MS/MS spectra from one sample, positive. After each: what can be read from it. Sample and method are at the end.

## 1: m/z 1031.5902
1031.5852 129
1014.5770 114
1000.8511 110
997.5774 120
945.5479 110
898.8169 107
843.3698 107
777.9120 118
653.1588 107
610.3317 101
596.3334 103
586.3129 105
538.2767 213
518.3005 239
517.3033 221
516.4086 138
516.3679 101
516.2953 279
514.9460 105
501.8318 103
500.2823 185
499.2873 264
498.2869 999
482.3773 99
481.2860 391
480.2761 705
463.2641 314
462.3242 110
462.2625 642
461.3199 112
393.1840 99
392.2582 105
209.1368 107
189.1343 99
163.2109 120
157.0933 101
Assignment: Ion formula C52H91N2O14S2+; adduct and structure open. RT = 287 s.
Peak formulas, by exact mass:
- m/z 1031.5852 C52H91N2O14S2+ precursor
- m/z 518.3005 C22H48NO10S+
- m/z 516.4086 C29H58NO4S+
- m/z 482.3773 C35H48N+
- m/z 462.2625 C29H36NO4+
- m/z 392.2582 C26H34NO2+
- m/z 209.1368 C13H21S+

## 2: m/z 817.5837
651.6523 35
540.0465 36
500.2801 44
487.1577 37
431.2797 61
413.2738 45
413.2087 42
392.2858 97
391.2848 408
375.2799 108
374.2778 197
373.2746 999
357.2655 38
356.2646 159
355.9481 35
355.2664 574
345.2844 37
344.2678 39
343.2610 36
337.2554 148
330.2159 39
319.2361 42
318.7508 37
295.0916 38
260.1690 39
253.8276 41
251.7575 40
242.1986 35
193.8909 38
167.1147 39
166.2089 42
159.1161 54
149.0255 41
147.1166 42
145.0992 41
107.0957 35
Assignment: Ion formula C48H81O10+; adduct and structure open. RT = 320 s.
Peak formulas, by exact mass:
- m/z 431.2797 C26H39O5+
- m/z 413.2738 C19H41O9+
- m/z 413.2087 C28H29O3+
- m/z 391.2848 C24H39O4+
- m/z 373.2746 C24H37O3+
- m/z 159.1161 C12H15+
- m/z 147.1166 C11H15+

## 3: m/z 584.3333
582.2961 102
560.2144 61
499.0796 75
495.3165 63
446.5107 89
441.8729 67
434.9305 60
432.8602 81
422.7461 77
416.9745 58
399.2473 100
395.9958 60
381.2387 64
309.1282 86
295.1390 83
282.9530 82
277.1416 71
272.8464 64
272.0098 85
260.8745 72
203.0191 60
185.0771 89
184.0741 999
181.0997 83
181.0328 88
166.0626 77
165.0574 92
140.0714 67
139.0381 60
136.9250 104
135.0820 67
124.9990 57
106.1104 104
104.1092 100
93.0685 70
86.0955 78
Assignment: Ion formula C30H51NO8P+; adduct and structure open. RT = 341 s.
Peak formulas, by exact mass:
- m/z 381.2387 C18H38O6P+
- m/z 309.1282 C23H17O+
- m/z 272.0098 C13H7NO4P+
- m/z 184.0741 C5H15NO4P+
- m/z 181.0997 C7H18O3P+
- m/z 166.0626 C5H13NO3P+
- m/z 140.0714 C7H10NO2+
- m/z 139.0381 C7H7O3+
- m/z 124.9990 C2H6O4P+
- m/z 86.0955 C5H12N+

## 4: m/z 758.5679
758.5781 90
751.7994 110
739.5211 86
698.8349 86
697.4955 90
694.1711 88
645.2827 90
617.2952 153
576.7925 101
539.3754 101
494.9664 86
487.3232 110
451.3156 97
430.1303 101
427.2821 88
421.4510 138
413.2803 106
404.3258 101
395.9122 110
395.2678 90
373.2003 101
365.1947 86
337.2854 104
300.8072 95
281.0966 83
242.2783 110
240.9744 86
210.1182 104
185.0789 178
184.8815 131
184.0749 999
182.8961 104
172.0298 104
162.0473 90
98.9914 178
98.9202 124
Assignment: [M+H]+ of PC 34:2, C42H80NO8P (rule-based lipid annotation). RT = 529 s.
Peak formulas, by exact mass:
- m/z 758.5781 C42H81NO8P+ precursor
- m/z 539.3754 C30H54NO5P+•
- m/z 451.3156 C23H48O6P+
- m/z 427.2821 C20H44O7P+
- m/z 413.2803 C23H42O4P+
- m/z 337.2854 C18H42O3P+
- m/z 184.0749 C12H10NO+

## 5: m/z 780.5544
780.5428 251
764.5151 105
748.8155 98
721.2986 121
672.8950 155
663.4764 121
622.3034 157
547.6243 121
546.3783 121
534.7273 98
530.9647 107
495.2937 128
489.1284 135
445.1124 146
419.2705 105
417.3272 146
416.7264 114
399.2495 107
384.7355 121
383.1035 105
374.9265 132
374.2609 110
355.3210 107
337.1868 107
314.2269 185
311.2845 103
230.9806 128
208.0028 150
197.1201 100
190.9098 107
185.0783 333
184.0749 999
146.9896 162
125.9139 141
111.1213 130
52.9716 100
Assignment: Level 3: PC 36:5 | C44H78NO8P | [M+H]+. Sum composition; the individual chains are not resolved. RT = 568 s.
Peak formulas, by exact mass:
- m/z 663.4764 C39H68O6P+
- m/z 419.2705 C25H40O3P+
- m/z 399.2495 C18H40O7P+
- m/z 355.3210 C22H43O3+
- m/z 197.1201 C14H15N+•
- m/z 184.0749 C12H10NO+

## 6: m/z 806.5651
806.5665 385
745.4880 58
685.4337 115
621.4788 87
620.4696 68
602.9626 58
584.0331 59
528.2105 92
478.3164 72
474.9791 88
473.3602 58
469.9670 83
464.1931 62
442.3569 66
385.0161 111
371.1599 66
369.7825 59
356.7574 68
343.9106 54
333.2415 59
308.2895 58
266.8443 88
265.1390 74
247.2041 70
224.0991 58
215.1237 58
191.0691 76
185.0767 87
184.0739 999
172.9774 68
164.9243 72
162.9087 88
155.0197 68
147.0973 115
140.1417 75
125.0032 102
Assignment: phosphatidylcholine; PC 38:6; C46H80NO8P; [M+H]+. RT = 591 s.
Peak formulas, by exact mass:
- m/z 806.5665 C46H81NO8P+ precursor
- m/z 473.3602 C30H49O4+
- m/z 371.1599 C18H28O6P+
- m/z 333.2415 C21H33O3+
- m/z 191.0691 C11H11O3+
- m/z 184.0739 C5H15NO4P+

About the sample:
Species: Mus musculus
Mass spectrometer: maXis
Genotype: specific pathogen free
Health: healthy
Sex: female
Extract: ethanol-water (9:1)
Method: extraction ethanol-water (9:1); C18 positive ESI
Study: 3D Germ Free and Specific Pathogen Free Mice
Keywords: mouse
Repository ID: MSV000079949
